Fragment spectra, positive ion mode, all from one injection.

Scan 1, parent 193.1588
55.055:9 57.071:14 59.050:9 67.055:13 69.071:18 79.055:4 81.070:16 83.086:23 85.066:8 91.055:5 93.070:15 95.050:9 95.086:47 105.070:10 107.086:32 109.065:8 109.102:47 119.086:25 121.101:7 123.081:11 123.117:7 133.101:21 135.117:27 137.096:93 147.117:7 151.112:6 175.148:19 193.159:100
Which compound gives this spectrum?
Ion C13H21O+, likely [M+H]+ of C13H20O; structure open. Confidence 0.80. Retention time: 9.8 min.
Ranked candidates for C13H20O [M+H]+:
beta-ionone, CC(=O)C=CC1=C(C)CCCC1(C)C 0.29
2-methyl-3-(2,6,6-trimethylcyclohex-2-en-1-yl)prop-2-enal, CC(C=O)=CC1C(C)=CCCC1(C)C 0.04
3a,6-dimethyl-6a-propan-2-yl-3,4-dihydro-1H-pentalen-2-one, CC1=CCC2(C)CC(=O)CC12C(C)C 0.04
CC(C)=C1CCC2(C)CC(=O)CC12C 0.03
other 0.60
Peak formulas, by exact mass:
55.055 C4H7+ (loss of C9H14O)
57.071 C4H9+ (loss of C9H12O)
59.050 C3H7O+ (loss of C10H14)
67.055 C5H7+ (loss of C8H14O)
69.071 C5H9+ (loss of C8H12O)
79.055 C6H7+ (loss of C7H14O)
81.070 C6H9+ (loss of C7H12O)
83.086 C6H11+ (loss of C7H10O)
85.066 C5H9O+ (loss of C8H12)
91.055 C7H7+ (loss of C6H14O)
93.070 C7H9+ (loss of C6H12O)
95.050 C6H7O+ (loss of C7H14)
95.086 C7H11+ (loss of C6H10O)
105.070 C8H9+ (loss of C5H12O)
107.086 C8H11+ (loss of C5H10O)
109.065 C7H9O+ (loss of C6H12)
109.102 C8H13+ (loss of C5H8O)
119.086 C9H11+ (loss of C4H10O)
121.101 C9H13+ (loss of C4H8O)
123.081 C8H11O+ (loss of C5H10)
123.117 C9H15+ (loss of C4H6O)
133.101 C10H13+ (loss of C3H8O)
135.117 C10H15+ (loss of C3H6O)
137.096 C9H13O+ (loss of C4H8)
147.117 C11H15+ (loss of C2H6O)
151.112 C10H15O+ (loss of C3H6)
175.148 C13H19+ (loss of H2O)
193.159 precursor

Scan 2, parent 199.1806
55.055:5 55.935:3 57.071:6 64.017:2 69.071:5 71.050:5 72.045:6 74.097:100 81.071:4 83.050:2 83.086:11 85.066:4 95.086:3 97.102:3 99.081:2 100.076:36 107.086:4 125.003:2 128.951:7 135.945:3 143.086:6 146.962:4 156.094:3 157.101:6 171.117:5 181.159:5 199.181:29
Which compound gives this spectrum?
Ion C11H23N2O+, likely [M+H]+ of C11H22N2O; structure open. Likely class: Organic carbonic acids and derivatives. Confidence 0.94. Retention time: 9.4 min.
Ranked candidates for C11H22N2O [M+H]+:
3-cyclohexyl-1,1-diethylurea, CCN(CC)C(=O)NC1CCCCC1 0.45
other 0.55
Peak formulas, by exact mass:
55.055 C4H7+ (loss of C7H16N2O)
57.071 C4H9+ (loss of C7H14N2O)
69.071 C5H9+ (loss of C6H14N2O)
71.050 C4H7O+ (loss of C7H16N2)
72.045 C3H6NO+ (loss of C8H17N)
74.097 C4H12N+ (loss of C7H11NO)
83.086 C6H11+ (loss of C5H12N2O)
85.066 C5H9O+ (loss of C6H14N2)
100.076 C5H10NO+ (loss of C6H13N)
107.086 C8H11+ (loss of C3H12N2O)
199.181 precursor

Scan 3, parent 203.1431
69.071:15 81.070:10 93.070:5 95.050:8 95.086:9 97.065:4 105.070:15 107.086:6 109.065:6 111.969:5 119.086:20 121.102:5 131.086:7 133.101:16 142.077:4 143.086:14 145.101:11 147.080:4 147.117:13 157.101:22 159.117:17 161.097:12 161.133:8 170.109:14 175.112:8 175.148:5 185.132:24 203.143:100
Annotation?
Ion formula C14H19O+; adduct and structure open. Confidence 1.00. Retention time: 9.9 min.
Peak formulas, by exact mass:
69.071 C5H9+ (loss of C9H10O)
81.070 C6H9+ (loss of C8H10O)
93.070 C7H9+ (loss of C7H10O)
95.050 C6H7O+ (loss of C8H12)
95.086 C7H11+ (loss of C7H8O)
97.065 C6H9O+ (loss of C8H10)
105.070 C8H9+ (loss of C6H10O)
107.086 C8H11+ (loss of C6H8O)
109.065 C7H9O+ (loss of C7H10)
119.086 C9H11+ (loss of C5H8O)
121.102 C9H13+ (loss of C5H6O)
131.086 C10H11+ (loss of C4H8O)
133.101 C10H13+ (loss of C4H6O)
142.077 C11H10+•
143.086 C11H11+ (loss of C3H8O)
145.101 C11H13+ (loss of C3H6O)
147.117 C11H15+ (loss of C3H4O)
157.101 C12H13+ (loss of C2H6O)
159.117 C12H15+ (loss of C2H4O)
161.097 C11H13O+ (loss of C3H6)
161.133 C12H17+ (loss of C2H2O)
170.109 C13H14+•
175.112 C12H15O+ (loss of C2H4)
175.148 C13H19+ (loss of CO)
185.132 C14H17+ (loss of H2O)
203.143 precursor

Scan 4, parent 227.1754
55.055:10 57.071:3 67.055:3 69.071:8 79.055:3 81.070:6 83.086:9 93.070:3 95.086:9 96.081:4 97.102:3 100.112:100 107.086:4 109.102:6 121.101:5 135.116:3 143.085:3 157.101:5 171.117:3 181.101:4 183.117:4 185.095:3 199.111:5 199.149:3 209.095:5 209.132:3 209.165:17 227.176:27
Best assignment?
Ion formula C12H23N2O2+; adduct and structure open. Confidence 0.95. Retention time: 9.6 min.
Peak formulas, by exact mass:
55.055 C4H7+ (loss of C8H16N2O2)
69.071 C5H9+ (loss of C7H14N2O2)
81.070 C6H9+ (loss of C6H14N2O2)
83.086 C6H11+ (loss of C6H12N2O2)
95.086 C7H11+ (loss of C5H12N2O2)
100.112 C6H14N+ (loss of C6H9NO2)
107.086 C8H11+ (loss of C4H12N2O2)
109.102 C8H13+ (loss of C4H10N2O2)
121.101 C9H13+ (loss of C3H10N2O2)
209.165 C12H21N2O+ (loss of H2O)
227.176 precursor

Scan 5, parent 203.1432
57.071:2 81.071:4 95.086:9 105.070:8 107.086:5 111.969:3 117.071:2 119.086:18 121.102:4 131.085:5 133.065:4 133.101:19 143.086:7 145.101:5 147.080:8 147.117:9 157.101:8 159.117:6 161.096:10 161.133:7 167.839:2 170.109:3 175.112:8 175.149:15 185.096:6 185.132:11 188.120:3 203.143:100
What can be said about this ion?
Ion formula C14H19O+; adduct and structure open. Confidence 1.00. Retention time: 9.4 min.
Peak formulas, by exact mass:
57.071 C4H9+ (loss of C10H10O)
81.071 C6H9+ (loss of C8H10O)
95.086 C7H11+ (loss of C7H8O)
105.070 C8H9+ (loss of C6H10O)
107.086 C8H11+ (loss of C6H8O)
117.071 C9H9+ (loss of C5H10O)
119.086 C9H11+ (loss of C5H8O)
121.102 C9H13+ (loss of C5H6O)
131.085 C10H11+ (loss of C4H8O)
133.065 C9H9O+ (loss of C5H10)
133.101 C10H13+ (loss of C4H6O)
143.086 C11H11+ (loss of C3H8O)
145.101 C11H13+ (loss of C3H6O)
147.080 C10H11O+ (loss of C4H8)
147.117 C11H15+ (loss of C3H4O)
157.101 C12H13+ (loss of C2H6O)
159.117 C12H15+ (loss of C2H4O)
161.096 C11H13O+ (loss of C3H6)
161.133 C12H17+ (loss of C2H2O)
170.109 C13H14+•
175.112 C12H15O+ (loss of C2H4)
175.149 C13H19+ (loss of CO)
185.132 C14H17+ (loss of H2O)
188.120 C13H16O+•
203.143 precursor

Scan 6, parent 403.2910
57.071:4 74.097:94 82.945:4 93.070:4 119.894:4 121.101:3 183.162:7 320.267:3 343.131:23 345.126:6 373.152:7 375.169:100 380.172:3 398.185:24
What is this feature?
Unassigned. Retention time: 9.9 min.

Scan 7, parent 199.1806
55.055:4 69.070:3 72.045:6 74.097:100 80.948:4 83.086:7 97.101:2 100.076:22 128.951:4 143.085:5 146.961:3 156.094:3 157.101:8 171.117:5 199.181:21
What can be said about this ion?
Ion C11H23N2O+, likely [M+H]+ of C11H22N2O; structure open. Confidence 0.93. Retention time: 9.6 min.
Ranked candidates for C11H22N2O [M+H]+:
3-cyclohexyl-1,1-diethylurea, CCN(CC)C(=O)NC1CCCCC1 0.20
other 0.80
Peak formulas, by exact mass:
55.055 C4H7+ (loss of C7H16N2O)
72.045 C3H6NO+ (loss of C8H17N)
74.097 C4H12N+ (loss of C7H11NO)
83.086 C6H11+ (loss of C5H12N2O)
100.076 C5H10NO+ (loss of C6H13N)
199.181 precursor

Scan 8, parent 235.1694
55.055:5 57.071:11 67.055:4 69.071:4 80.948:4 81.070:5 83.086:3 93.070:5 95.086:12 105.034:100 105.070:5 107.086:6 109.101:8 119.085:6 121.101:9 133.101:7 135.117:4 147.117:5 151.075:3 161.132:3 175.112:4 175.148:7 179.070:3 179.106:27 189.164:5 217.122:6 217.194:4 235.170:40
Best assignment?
Ion formula C15H23O2+; adduct and structure open. Confidence 1.00. Retention time: 9.8 min.
Peak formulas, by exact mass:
55.055 C4H7+ (loss of C11H16O2)
57.071 C4H9+ (loss of C11H14O2)
81.070 C6H9+ (loss of C9H14O2)
93.070 C7H9+ (loss of C8H14O2)
95.086 C7H11+ (loss of C8H12O2)
105.034 C7H5O+ (loss of C8H18O)
105.070 C8H9+ (loss of C7H14O2)
107.086 C8H11+ (loss of C7H12O2)
109.101 C8H13+ (loss of C7H10O2)
119.085 C9H11+ (loss of C6H12O2)
121.101 C9H13+ (loss of C6H10O2)
133.101 C10H13+ (loss of C5H10O2)
135.117 C10H15+ (loss of C5H8O2)
147.117 C11H15+ (loss of C4H8O2)
175.148 C13H19+ (loss of C2H4O2)
179.106 C11H15O2+ (loss of C4H8)
189.164 C14H21+ (loss of CH2O2)
235.170 precursor

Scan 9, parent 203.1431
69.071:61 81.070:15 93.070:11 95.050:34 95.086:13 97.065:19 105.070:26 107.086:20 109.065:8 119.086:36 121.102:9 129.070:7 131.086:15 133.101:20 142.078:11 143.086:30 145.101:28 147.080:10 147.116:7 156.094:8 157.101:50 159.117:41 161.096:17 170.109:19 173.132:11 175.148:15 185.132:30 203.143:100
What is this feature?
Ion formula C14H19O+; adduct and structure open. Confidence 1.00. Retention time: 9.6 min.
Peak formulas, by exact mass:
69.071 C5H9+ (loss of C9H10O)
81.070 C6H9+ (loss of C8H10O)
93.070 C7H9+ (loss of C7H10O)
95.050 C6H7O+ (loss of C8H12)
95.086 C7H11+ (loss of C7H8O)
97.065 C6H9O+ (loss of C8H10)
105.070 C8H9+ (loss of C6H10O)
107.086 C8H11+ (loss of C6H8O)
109.065 C7H9O+ (loss of C7H10)
119.086 C9H11+ (loss of C5H8O)
121.102 C9H13+ (loss of C5H6O)
129.070 C10H9+ (loss of C4H10O)
131.086 C10H11+ (loss of C4H8O)
133.101 C10H13+ (loss of C4H6O)
142.078 C11H10+•
143.086 C11H11+ (loss of C3H8O)
145.101 C11H13+ (loss of C3H6O)
147.080 C10H11O+ (loss of C4H8)
147.116 C11H15+ (loss of C3H4O)
156.094 C12H12+•
157.101 C12H13+ (loss of C2H6O)
159.117 C12H15+ (loss of C2H4O)
161.096 C11H13O+ (loss of C3H6)
170.109 C13H14+•
173.132 C13H17+ (loss of CH2O)
175.148 C13H19+ (loss of CO)
185.132 C14H17+ (loss of H2O)
203.143 precursor

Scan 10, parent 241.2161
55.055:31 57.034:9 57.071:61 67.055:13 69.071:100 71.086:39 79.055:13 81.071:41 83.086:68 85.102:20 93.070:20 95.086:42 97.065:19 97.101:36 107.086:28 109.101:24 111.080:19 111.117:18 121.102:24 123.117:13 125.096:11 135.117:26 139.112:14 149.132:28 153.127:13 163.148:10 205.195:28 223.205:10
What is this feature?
Ion formula C15H29O2+; adduct and structure open. Confidence 1.00. Retention time: 9.4 min.
Peak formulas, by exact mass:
55.055 C4H7+ (loss of C11H22O2)
57.034 C3H5O+ (loss of C12H24O)
57.071 C4H9+ (loss of C11H20O2)
67.055 C5H7+ (loss of C10H22O2)
69.071 C5H9+ (loss of C10H20O2)
71.086 C5H11+ (loss of C10H18O2)
79.055 C6H7+ (loss of C9H22O2)
81.071 C6H9+ (loss of C9H20O2)
83.086 C6H11+ (loss of C9H18O2)
85.102 C6H13+ (loss of C9H16O2)
93.070 C7H9+ (loss of C8H20O2)
95.086 C7H11+ (loss of C8H18O2)
97.065 C6H9O+ (loss of C9H20O)
97.101 C7H13+ (loss of C8H16O2)
107.086 C8H11+ (loss of C7H18O2)
109.101 C8H13+ (loss of C7H16O2)
111.080 C7H11O+ (loss of C8H18O)
111.117 C8H15+ (loss of C7H14O2)
121.102 C9H13+ (loss of C6H16O2)
123.117 C9H15+ (loss of C6H14O2)
125.096 C8H13O+ (loss of C7H16O)
139.112 C9H15O+ (loss of C6H14O)
153.127 C10H17O+ (loss of C5H12O)
163.148 C12H19+ (loss of C3H10O2)
205.195 C15H25+ (loss of 2 H2O)

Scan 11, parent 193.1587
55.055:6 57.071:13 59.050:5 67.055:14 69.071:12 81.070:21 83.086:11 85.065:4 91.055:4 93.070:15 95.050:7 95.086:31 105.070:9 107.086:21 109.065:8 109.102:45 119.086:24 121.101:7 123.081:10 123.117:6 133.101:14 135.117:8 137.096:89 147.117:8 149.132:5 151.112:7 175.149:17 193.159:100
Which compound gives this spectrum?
Ion C13H21O+, likely [M+H]+ of C13H20O; structure open. Confidence 0.80. Retention time: 9.7 min.
Ranked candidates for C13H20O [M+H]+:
beta-ionone, CC(=O)C=CC1=C(C)CCCC1(C)C 0.29
2-methyl-3-(2,6,6-trimethylcyclohex-2-en-1-yl)prop-2-enal, CC(C=O)=CC1C(C)=CCCC1(C)C 0.04
3a,6-dimethyl-6a-propan-2-yl-3,4-dihydro-1H-pentalen-2-one, CC1=CCC2(C)CC(=O)CC12C(C)C 0.04
CC(C)=C1CCC2(C)CC(=O)CC12C 0.03
other 0.60
Peak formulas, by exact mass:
55.055 C4H7+ (loss of C9H14O)
57.071 C4H9+ (loss of C9H12O)
59.050 C3H7O+ (loss of C10H14)
67.055 C5H7+ (loss of C8H14O)
69.071 C5H9+ (loss of C8H12O)
81.070 C6H9+ (loss of C7H12O)
83.086 C6H11+ (loss of C7H10O)
85.065 C5H9O+ (loss of C8H12)
91.055 C7H7+ (loss of C6H14O)
93.070 C7H9+ (loss of C6H12O)
95.050 C6H7O+ (loss of C7H14)
95.086 C7H11+ (loss of C6H10O)
105.070 C8H9+ (loss of C5H12O)
107.086 C8H11+ (loss of C5H10O)
109.065 C7H9O+ (loss of C6H12)
109.102 C8H13+ (loss of C5H8O)
119.086 C9H11+ (loss of C4H10O)
121.101 C9H13+ (loss of C4H8O)
123.081 C8H11O+ (loss of C5H10)
123.117 C9H15+ (loss of C4H6O)
133.101 C10H13+ (loss of C3H8O)
135.117 C10H15+ (loss of C3H6O)
137.096 C9H13O+ (loss of C4H8)
147.117 C11H15+ (loss of C2H6O)
149.132 C11H17+ (loss of C2H4O)
151.112 C10H15O+ (loss of C3H6)
175.149 C13H19+ (loss of H2O)
193.159 precursor

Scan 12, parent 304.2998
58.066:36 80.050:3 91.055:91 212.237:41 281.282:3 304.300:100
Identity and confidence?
[M]+ of C21H38N: Benzododecinium, CCCCCCCCCCCC[N+](C)(C)Cc1ccccc1, or an isomer much like it. Likely class: Benzene and substituted derivatives. Confidence 0.97. Retention time: 9.4 min.
Ranked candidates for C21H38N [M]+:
Benzododecinium, CCCCCCCCCCCC[N+](C)(C)Cc1ccccc1 0.97
other 0.03
Peak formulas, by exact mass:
58.066 C3H8N+
91.055 C7H7+
212.237 C14H30N+ (loss of C7H8)
304.300 precursor

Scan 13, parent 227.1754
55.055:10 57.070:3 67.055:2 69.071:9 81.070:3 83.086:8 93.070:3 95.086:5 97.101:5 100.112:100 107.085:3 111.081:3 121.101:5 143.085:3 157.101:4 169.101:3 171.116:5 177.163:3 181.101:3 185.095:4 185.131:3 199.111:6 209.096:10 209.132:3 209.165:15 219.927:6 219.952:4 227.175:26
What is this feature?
Ion formula C12H23N2O2+; adduct and structure open. Confidence 0.95. Retention time: 9.5 min.
Peak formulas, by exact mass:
55.055 C4H7+ (loss of C8H16N2O2)
69.071 C5H9+ (loss of C7H14N2O2)
83.086 C6H11+ (loss of C6H12N2O2)
95.086 C7H11+ (loss of C5H12N2O2)
97.101 C7H13+ (loss of C5H10N2O2)
100.112 C6H14N+ (loss of C6H9NO2)
121.101 C9H13+ (loss of C3H10N2O2)
209.165 C12H21N2O+ (loss of H2O)
227.175 precursor

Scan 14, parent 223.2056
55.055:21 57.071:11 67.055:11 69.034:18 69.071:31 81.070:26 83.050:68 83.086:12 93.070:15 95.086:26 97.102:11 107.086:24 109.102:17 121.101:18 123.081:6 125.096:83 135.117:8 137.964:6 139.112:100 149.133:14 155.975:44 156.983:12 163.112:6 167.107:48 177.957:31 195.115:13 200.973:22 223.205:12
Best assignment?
Ion formula C15H27O+; adduct and structure open. Confidence 1.00. Retention time: 9.4 min.
Peak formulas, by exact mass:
55.055 C4H7+ (loss of C11H20O)
57.071 C4H9+ (loss of C11H18O)
67.055 C5H7+ (loss of C10H20O)
69.034 C4H5O+ (loss of C11H22)
69.071 C5H9+ (loss of C10H18O)
81.070 C6H9+ (loss of C9H18O)
83.050 C5H7O+ (loss of C10H20)
83.086 C6H11+ (loss of C9H16O)
93.070 C7H9+ (loss of C8H18O)
95.086 C7H11+ (loss of C8H16O)
97.102 C7H13+ (loss of C8H14O)
107.086 C8H11+ (loss of C7H16O)
109.102 C8H13+ (loss of C7H14O)
121.101 C9H13+ (loss of C6H14O)
123.081 C8H11O+ (loss of C7H16)
125.096 C8H13O+ (loss of C7H14)
135.117 C10H15+ (loss of C5H12O)
139.112 C9H15O+ (loss of C6H12)
149.133 C11H17+ (loss of C4H10O)
223.205 precursor

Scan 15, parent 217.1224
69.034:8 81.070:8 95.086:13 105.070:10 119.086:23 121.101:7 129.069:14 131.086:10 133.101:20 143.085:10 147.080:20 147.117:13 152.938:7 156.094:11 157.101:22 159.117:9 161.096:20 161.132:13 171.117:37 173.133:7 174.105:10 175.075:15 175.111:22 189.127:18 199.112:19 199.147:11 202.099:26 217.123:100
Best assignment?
Ion formula C14H17O2+; adduct and structure open. Confidence 1.00. Retention time: 9.6 min.
Peak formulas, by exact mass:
69.034 C4H5O+ (loss of C10H12O)
81.070 C6H9+ (loss of C8H8O2)
95.086 C7H11+ (loss of C7H6O2)
105.070 C8H9+ (loss of C6H8O2)
119.086 C9H11+ (loss of C5H6O2)
121.101 C9H13+ (loss of C5H4O2)
129.069 C10H9+ (loss of C4H8O2)
131.086 C10H11+ (loss of C4H6O2)
133.101 C10H13+ (loss of C4H4O2)
143.085 C11H11+ (loss of C3H6O2)
147.080 C10H11O+ (loss of C4H6O)
147.117 C11H15+ (loss of C3H2O2)
156.094 C12H12+•
157.101 C12H13+ (loss of C2H4O2)
159.117 C12H15+ (loss of C2H2O2)
161.096 C11H13O+ (loss of C3H4O)
161.132 C12H17+ (loss of C2O2)
171.117 C13H15+ (loss of CH2O2)
173.133 C13H17+ (loss of CO2)
174.105 C12H14O+•
175.075 C11H11O2+ (loss of C3H6)
175.111 C12H15O+ (loss of C2H2O)
189.127 C13H17O+ (loss of CO)
199.112 C14H15O+ (loss of H2O)
202.099 C13H14O2+•
217.123 precursor

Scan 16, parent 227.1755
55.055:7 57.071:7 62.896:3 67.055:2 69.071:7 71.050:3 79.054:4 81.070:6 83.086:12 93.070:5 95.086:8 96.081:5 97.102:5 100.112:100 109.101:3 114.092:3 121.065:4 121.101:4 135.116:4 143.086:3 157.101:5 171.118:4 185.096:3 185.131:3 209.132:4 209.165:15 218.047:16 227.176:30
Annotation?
Tentative composition C12H23N2O2+. Confidence 0.90. Retention time: 9.9 min.
Peak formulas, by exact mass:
55.055 C4H7+ (loss of C8H16N2O2)
57.071 C4H9+ (loss of C8H14N2O2)
69.071 C5H9+ (loss of C7H14N2O2)
81.070 C6H9+ (loss of C6H14N2O2)
83.086 C6H11+ (loss of C6H12N2O2)
93.070 C7H9+ (loss of C5H14N2O2)
95.086 C7H11+ (loss of C5H12N2O2)
96.081 C6H10N+ (loss of C6H13NO2)
97.102 C7H13+ (loss of C5H10N2O2)
100.112 C6H14N+ (loss of C6H9NO2)
121.065 C8H9O+ (loss of C4H14N2O)
121.101 C9H13+ (loss of C3H10N2O2)
209.165 C12H21N2O+ (loss of H2O)
227.176 precursor

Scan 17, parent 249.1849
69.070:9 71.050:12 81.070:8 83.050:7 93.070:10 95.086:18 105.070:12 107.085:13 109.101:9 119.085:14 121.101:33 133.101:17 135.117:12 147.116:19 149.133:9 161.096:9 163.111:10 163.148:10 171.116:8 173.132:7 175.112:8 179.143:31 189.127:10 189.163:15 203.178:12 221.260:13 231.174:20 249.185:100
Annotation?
Ion formula C16H25O2+; adduct and structure open. Confidence 1.00. Retention time: 9.5 min.
Peak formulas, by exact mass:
69.070 C5H9+ (loss of C11H16O2)
71.050 C4H7O+ (loss of C12H18O)
81.070 C6H9+ (loss of C10H16O2)
83.050 C5H7O+ (loss of C11H18O)
93.070 C7H9+ (loss of C9H16O2)
95.086 C7H11+ (loss of C9H14O2)
105.070 C8H9+ (loss of C8H16O2)
107.085 C8H11+ (loss of C8H14O2)
109.101 C8H13+ (loss of C8H12O2)
119.085 C9H11+ (loss of C7H14O2)
121.101 C9H13+ (loss of C7H12O2)
133.101 C10H13+ (loss of C6H12O2)
135.117 C10H15+ (loss of C6H10O2)
147.116 C11H15+ (loss of C5H10O2)
149.133 C11H17+ (loss of C5H8O2)
161.096 C11H13O+ (loss of C5H12O)
163.111 C11H15O+ (loss of C5H10O)
163.148 C12H19+ (loss of C4H6O2)
171.116 C13H15+ (loss of C3H10O2)
173.132 C13H17+ (loss of C3H8O2)
175.112 C12H15O+ (loss of C4H10O)
179.143 C12H19O+ (loss of C4H6O)
189.127 C13H17O+ (loss of C3H8O)
231.174 C16H23O+ (loss of H2O)
249.185 precursor

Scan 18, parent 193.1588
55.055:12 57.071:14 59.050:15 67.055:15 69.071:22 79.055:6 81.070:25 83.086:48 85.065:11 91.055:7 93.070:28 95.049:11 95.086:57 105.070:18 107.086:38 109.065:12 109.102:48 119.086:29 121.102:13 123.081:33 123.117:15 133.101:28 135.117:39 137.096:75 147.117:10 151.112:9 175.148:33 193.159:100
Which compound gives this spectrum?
Ion C13H21O+, likely [M+H]+ of C13H20O; structure open. Confidence 0.80. Retention time: 9.9 min.
Ranked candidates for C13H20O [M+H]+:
beta-ionone, CC(=O)C=CC1=C(C)CCCC1(C)C 0.29
2-methyl-3-(2,6,6-trimethylcyclohex-2-en-1-yl)prop-2-enal, CC(C=O)=CC1C(C)=CCCC1(C)C 0.04
3a,6-dimethyl-6a-propan-2-yl-3,4-dihydro-1H-pentalen-2-one, CC1=CCC2(C)CC(=O)CC12C(C)C 0.04
CC(C)=C1CCC2(C)CC(=O)CC12C 0.03
other 0.60
Peak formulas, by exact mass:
55.055 C4H7+ (loss of C9H14O)
57.071 C4H9+ (loss of C9H12O)
59.050 C3H7O+ (loss of C10H14)
67.055 C5H7+ (loss of C8H14O)
69.071 C5H9+ (loss of C8H12O)
79.055 C6H7+ (loss of C7H14O)
81.070 C6H9+ (loss of C7H12O)
83.086 C6H11+ (loss of C7H10O)
85.065 C5H9O+ (loss of C8H12)
91.055 C7H7+ (loss of C6H14O)
93.070 C7H9+ (loss of C6H12O)
95.049 C6H7O+ (loss of C7H14)
95.086 C7H11+ (loss of C6H10O)
105.070 C8H9+ (loss of C5H12O)
107.086 C8H11+ (loss of C5H10O)
109.065 C7H9O+ (loss of C6H12)
109.102 C8H13+ (loss of C5H8O)
119.086 C9H11+ (loss of C4H10O)
121.102 C9H13+ (loss of C4H8O)
123.081 C8H11O+ (loss of C5H10)
123.117 C9H15+ (loss of C4H6O)
133.101 C10H13+ (loss of C3H8O)
135.117 C10H15+ (loss of C3H6O)
137.096 C9H13O+ (loss of C4H8)
147.117 C11H15+ (loss of C2H6O)
151.112 C10H15O+ (loss of C3H6)
175.148 C13H19+ (loss of H2O)
193.159 precursor

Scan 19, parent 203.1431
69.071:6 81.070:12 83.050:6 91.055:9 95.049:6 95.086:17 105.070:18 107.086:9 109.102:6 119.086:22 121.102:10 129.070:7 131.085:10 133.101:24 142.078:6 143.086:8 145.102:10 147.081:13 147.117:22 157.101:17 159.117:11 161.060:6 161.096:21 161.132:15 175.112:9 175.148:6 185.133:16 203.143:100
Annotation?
Ion formula C14H19O+; adduct and structure open. Confidence 1.00. Retention time: 9.5 min.
Peak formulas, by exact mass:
69.071 C5H9+ (loss of C9H10O)
81.070 C6H9+ (loss of C8H10O)
83.050 C5H7O+ (loss of C9H12)
91.055 C7H7+ (loss of C7H12O)
95.049 C6H7O+ (loss of C8H12)
95.086 C7H11+ (loss of C7H8O)
105.070 C8H9+ (loss of C6H10O)
107.086 C8H11+ (loss of C6H8O)
109.102 C8H13+ (loss of C6H6O)
119.086 C9H11+ (loss of C5H8O)
121.102 C9H13+ (loss of C5H6O)
129.070 C10H9+ (loss of C4H10O)
131.085 C10H11+ (loss of C4H8O)
133.101 C10H13+ (loss of C4H6O)
142.078 C11H10+•
143.086 C11H11+ (loss of C3H8O)
145.102 C11H13+ (loss of C3H6O)
147.081 C10H11O+ (loss of C4H8)
147.117 C11H15+ (loss of C3H4O)
157.101 C12H13+ (loss of C2H6O)
159.117 C12H15+ (loss of C2H4O)
161.096 C11H13O+ (loss of C3H6)
161.132 C12H17+ (loss of C2H2O)
175.112 C12H15O+ (loss of C2H4)
175.148 C13H19+ (loss of CO)
185.133 C14H17+ (loss of H2O)
203.143 precursor

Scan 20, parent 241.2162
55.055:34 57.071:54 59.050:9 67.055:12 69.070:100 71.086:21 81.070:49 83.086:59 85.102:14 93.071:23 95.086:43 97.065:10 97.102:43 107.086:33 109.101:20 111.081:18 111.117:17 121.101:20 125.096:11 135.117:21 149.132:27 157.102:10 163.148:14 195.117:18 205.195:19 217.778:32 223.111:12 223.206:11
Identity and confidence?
Ion formula C15H29O2+; adduct and structure open. Confidence 1.00. Retention time: 9.5 min.
Peak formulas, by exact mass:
55.055 C4H7+ (loss of C11H22O2)
57.071 C4H9+ (loss of C11H20O2)
59.050 C3H7O+ (loss of C12H22O)
67.055 C5H7+ (loss of C10H22O2)
69.070 C5H9+ (loss of C10H20O2)
71.086 C5H11+ (loss of C10H18O2)
81.070 C6H9+ (loss of C9H20O2)
83.086 C6H11+ (loss of C9H18O2)
85.102 C6H13+ (loss of C9H16O2)
93.071 C7H9+ (loss of C8H20O2)
95.086 C7H11+ (loss of C8H18O2)
97.065 C6H9O+ (loss of C9H20O)
97.102 C7H13+ (loss of C8H16O2)
107.086 C8H11+ (loss of C7H18O2)
109.101 C8H13+ (loss of C7H16O2)
111.081 C7H11O+ (loss of C8H18O)
111.117 C8H15+ (loss of C7H14O2)
121.101 C9H13+ (loss of C6H16O2)
125.096 C8H13O+ (loss of C7H16O)
163.148 C12H19+ (loss of C3H10O2)
205.195 C15H25+ (loss of 2 H2O)
223.206 C15H27O+ (loss of H2O)

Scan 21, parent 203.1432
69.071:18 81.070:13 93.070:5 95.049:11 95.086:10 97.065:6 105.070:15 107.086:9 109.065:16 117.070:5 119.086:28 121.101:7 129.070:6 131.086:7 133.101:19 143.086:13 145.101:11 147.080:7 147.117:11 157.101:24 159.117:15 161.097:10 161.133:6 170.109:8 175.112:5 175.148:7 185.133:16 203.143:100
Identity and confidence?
Ion formula C14H19O+; adduct and structure open. Confidence 1.00. Retention time: 9.8 min.
Peak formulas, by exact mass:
69.071 C5H9+ (loss of C9H10O)
81.070 C6H9+ (loss of C8H10O)
93.070 C7H9+ (loss of C7H10O)
95.049 C6H7O+ (loss of C8H12)
95.086 C7H11+ (loss of C7H8O)
97.065 C6H9O+ (loss of C8H10)
105.070 C8H9+ (loss of C6H10O)
107.086 C8H11+ (loss of C6H8O)
109.065 C7H9O+ (loss of C7H10)
117.070 C9H9+ (loss of C5H10O)
119.086 C9H11+ (loss of C5H8O)
121.101 C9H13+ (loss of C5H6O)
129.070 C10H9+ (loss of C4H10O)
131.086 C10H11+ (loss of C4H8O)
133.101 C10H13+ (loss of C4H6O)
143.086 C11H11+ (loss of C3H8O)
145.101 C11H13+ (loss of C3H6O)
147.080 C10H11O+ (loss of C4H8)
147.117 C11H15+ (loss of C3H4O)
157.101 C12H13+ (loss of C2H6O)
159.117 C12H15+ (loss of C2H4O)
161.097 C11H13O+ (loss of C3H6)
161.133 C12H17+ (loss of C2H2O)
170.109 C13H14+•
175.112 C12H15O+ (loss of C2H4)
175.148 C13H19+ (loss of CO)
185.133 C14H17+ (loss of H2O)
203.143 precursor

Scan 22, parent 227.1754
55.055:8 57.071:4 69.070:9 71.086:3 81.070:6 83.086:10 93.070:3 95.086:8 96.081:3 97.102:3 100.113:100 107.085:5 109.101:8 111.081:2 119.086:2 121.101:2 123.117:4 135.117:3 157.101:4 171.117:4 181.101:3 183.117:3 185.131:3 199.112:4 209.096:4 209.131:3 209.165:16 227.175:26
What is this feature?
Tentative composition C12H23N2O2+. Confidence 0.90. Retention time: 9.3 min.
Peak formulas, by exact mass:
55.055 C4H7+ (loss of C8H16N2O2)
69.070 C5H9+ (loss of C7H14N2O2)
81.070 C6H9+ (loss of C6H14N2O2)
83.086 C6H11+ (loss of C6H12N2O2)
95.086 C7H11+ (loss of C5H12N2O2)
100.113 C6H14N+ (loss of C6H9NO2)
107.085 C8H11+ (loss of C4H12N2O2)
109.101 C8H13+ (loss of C4H10N2O2)
209.165 C12H21N2O+ (loss of H2O)
227.175 precursor

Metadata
Source given for the study: environmental samples
Instrument: Q Exactive
Method: LC-MS/MS positive mode, Q Exactive
Material: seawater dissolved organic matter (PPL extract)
Setting: shipboard incubation experiment
Dataset: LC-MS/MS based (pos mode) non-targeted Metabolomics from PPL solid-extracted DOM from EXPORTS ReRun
Tags: dom, EXPORTS, Marine Metabolomics
